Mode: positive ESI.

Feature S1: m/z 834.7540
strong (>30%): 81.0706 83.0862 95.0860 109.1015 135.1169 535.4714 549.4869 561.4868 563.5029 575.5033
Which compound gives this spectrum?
[M+NH4]+ of TG 49:2, C52H96O6 (rule-based lipid annotation). It comes off at 1859 s.
Peaks: m/z 135.1169 C10H15+ | m/z 109.1015 C8H13+ | m/z 95.0860 C7H11+ | m/z 83.0862 C6H11+ | m/z 81.0706 C6H9+

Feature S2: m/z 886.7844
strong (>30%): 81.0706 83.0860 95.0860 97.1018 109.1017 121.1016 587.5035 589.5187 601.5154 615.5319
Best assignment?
Best ion formula, uncertain: C56H104NO6+. It comes off at 1859 s.
Peaks: m/z 121.1016 C9H13+ | m/z 109.1017 C8H13+ | m/z 97.1018 C7H13+ | m/z 95.0860 C7H11+ | m/z 83.0860 C6H11+ | m/z 81.0706 C6H9+

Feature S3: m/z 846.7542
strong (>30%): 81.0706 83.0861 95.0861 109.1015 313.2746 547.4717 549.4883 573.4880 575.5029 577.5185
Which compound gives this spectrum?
triacylglycerol; TG 50:3; C53H96O6; [M+NH4]+. It comes off at 1862 s.
Peaks: m/z 573.4880 C37H65O4+ | m/z 549.4883 C35H65O4+ | m/z 313.2746 C19H37O3+ | m/z 109.1015 C8H13+ | m/z 95.0861 C7H11+ | m/z 83.0861 C6H11+ | m/z 81.0706 C6H9+

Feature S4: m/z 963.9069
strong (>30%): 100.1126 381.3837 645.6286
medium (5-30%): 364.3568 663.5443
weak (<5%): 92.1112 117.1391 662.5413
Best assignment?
Unknown. It comes off at 1865 s.

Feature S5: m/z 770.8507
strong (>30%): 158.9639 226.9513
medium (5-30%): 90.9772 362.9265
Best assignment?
Not annotated. It comes off at 1869 s.

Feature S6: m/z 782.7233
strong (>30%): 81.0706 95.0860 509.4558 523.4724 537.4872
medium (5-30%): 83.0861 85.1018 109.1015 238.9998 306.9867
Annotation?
Level 3: TG 45:0 | C48H92O6 | [M+NH4]+. It comes off at 1872 s.
Peaks: m/z 523.4724 C33H63O4+ | m/z 109.1015 C8H13+ | m/z 95.0860 C7H11+ | m/z 85.1018 C6H13+ | m/z 83.0861 C6H11+ | m/z 81.0706 C6H9+

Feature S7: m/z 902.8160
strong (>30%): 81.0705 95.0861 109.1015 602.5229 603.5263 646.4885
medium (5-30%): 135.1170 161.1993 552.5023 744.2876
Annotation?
Composition C57H108NO6+; not identified further. It comes off at 1873 s.
Peaks: m/z 603.5263 C38H69NO4+• | m/z 552.5023 C34H66NO4+ | m/z 135.1170 C10H15+ | m/z 109.1015 C8H13+ | m/z 95.0861 C7H11+ | m/z 81.0705 C6H9+

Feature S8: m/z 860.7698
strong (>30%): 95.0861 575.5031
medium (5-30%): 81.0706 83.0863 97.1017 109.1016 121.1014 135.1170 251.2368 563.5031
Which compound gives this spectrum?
[M+NH4]+ of TG 51:3, C54H98O6 (rule-based lipid annotation). It comes off at 1874 s.
Peaks: m/z 135.1170 C10H15+ | m/z 121.1014 C9H13+ | m/z 109.1016 C8H13+ | m/z 97.1017 C7H13+ | m/z 95.0861 C7H11+ | m/z 83.0863 C6H11+ | m/z 81.0706 C6H9+

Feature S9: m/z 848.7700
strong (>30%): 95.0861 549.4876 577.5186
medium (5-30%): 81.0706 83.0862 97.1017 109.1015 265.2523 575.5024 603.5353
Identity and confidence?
Level 3: TG 50:2 | C53H98O6 | [M+NH4]+. It comes off at 1880 s.
Peaks: m/z 603.5353 C39H71O4+ | m/z 109.1015 C8H13+ | m/z 97.1017 C7H13+ | m/z 95.0861 C7H11+ | m/z 83.0862 C6H11+ | m/z 81.0706 C6H9+

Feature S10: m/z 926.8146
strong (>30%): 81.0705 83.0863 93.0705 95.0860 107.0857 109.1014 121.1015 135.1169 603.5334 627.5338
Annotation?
[M+NH4]+ of TG 56:5, C59H104O6 (rule-based lipid annotation). It comes off at 1898 s.
Peaks: m/z 135.1169 C10H15+ | m/z 121.1015 C9H13+ | m/z 109.1014 C8H13+ | m/z 107.0857 C8H11+ | m/z 95.0860 C7H11+ | m/z 93.0705 C7H9+ | m/z 83.0863 C6H11+ | m/z 81.0705 C6H9+

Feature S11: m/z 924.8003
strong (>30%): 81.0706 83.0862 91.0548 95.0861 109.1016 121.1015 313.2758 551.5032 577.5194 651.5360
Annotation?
Level 3: TG 56:6 | C59H102O6 | [M+NH4]+. It comes off at 1898 s.
Peaks: m/z 651.5360 C43H71O4+ | m/z 577.5194 C37H69O4+ | m/z 313.2758 C19H37O3+ | m/z 121.1015 C9H13+ | m/z 109.1016 C8H13+ | m/z 95.0861 C7H11+ | m/z 91.0548 C7H7+ | m/z 83.0862 C6H11+ | m/z 81.0706 C6H9+

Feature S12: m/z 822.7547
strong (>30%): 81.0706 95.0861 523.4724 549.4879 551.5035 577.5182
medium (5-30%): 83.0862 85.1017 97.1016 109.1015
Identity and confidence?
Level 3: TG 48:1 | C51H96O6 | [M+NH4]+. It comes off at 1905 s.
Peaks: m/z 523.4724 C33H63O4+ | m/z 109.1015 C8H13+ | m/z 97.1016 C7H13+ | m/z 95.0861 C7H11+ | m/z 85.1017 C6H13+ | m/z 83.0862 C6H11+ | m/z 81.0706 C6H9+

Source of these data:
Species: Homo sapiens
Mass spectrometer: Exactive (Thermo Scientific)
Run details: extract: chloroform/methanol; strain: HepG2; treatment: untreated control; material: hepatoma cells
Project: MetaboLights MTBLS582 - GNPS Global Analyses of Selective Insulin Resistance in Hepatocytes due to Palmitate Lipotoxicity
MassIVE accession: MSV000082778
